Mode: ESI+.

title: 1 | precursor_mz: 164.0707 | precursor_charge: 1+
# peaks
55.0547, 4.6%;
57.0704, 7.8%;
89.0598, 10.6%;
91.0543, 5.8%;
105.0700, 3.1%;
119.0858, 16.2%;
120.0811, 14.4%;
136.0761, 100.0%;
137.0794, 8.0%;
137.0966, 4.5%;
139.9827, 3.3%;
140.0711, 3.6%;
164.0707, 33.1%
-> The ion is C9H10NO2+. Estimated probability 1.00. Retention 162 s.
Chance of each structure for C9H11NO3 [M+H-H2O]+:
  Tyrosine, NC(Cc1ccc(O)cc1)C(=O)O (15%)
  not listed (85%)
Assigned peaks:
  55.0547 = C4H7+
  91.0543 = C7H7+ (C2H3NO2 lost)
  120.0811 = C8H10N+ (CO2 lost)
  136.0761 = C8H10NO+ (CO lost)
  164.0707 = C9H10NO2+ (precursor)

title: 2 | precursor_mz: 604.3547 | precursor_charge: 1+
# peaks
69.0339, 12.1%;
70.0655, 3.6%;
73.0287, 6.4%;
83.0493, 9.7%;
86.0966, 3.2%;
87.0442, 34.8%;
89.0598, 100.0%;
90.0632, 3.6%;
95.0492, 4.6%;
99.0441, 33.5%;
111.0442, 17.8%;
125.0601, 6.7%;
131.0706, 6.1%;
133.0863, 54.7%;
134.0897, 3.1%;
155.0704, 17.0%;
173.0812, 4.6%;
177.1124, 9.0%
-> Likely formula C26H50O14 ([M+NH4]+, ion C26H54NO14+). Estimated probability 0.95. Retention 163 s.
Assigned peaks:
  69.0339 = C4H5O+
  73.0287 = C3H5O2+
  83.0493 = C5H7O+
  87.0442 = C4H7O2+
  89.0598 = C4H9O2+
  95.0492 = C6H7O+
  99.0441 = C5H7O2+
  111.0442 = C6H7O2+
  125.0601 = C7H9O2+
  131.0706 = C6H11O3+
  133.0863 = C6H13O3+
  155.0704 = C8H11O3+
  173.0812 = C8H13O4+
  177.1124 = C8H17O4+

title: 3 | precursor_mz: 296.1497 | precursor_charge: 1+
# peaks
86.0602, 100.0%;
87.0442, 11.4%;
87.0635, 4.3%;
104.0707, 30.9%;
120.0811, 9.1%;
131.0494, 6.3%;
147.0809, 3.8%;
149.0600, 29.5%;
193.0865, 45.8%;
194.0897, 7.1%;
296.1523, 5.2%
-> Likely formula C15H21NO5 ([M+H]+, ion C15H22NO5+). Estimated probability 1.00. Retention 163 s.
Chance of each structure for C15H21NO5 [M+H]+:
  O=C(O)CCCNC(=O)CCCCc1ccc(O)c(O)c1 (in silico) (13%)
  O=C(O)CCCNC(=O)CCCCc1cc(O)cc(O)c1 (in silico) (5%)
  not listed (82%)
Assigned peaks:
  86.0602 = C4H8NO+
  87.0442 = C4H7O2+
  104.0707 = C4H10NO2+
  120.0811 = C8H10N+
  131.0494 = C9H7O+
  149.0600 = C9H9O2+
  193.0865 = C11H13O3+
  296.1523 = C15H22NO5+ (precursor)

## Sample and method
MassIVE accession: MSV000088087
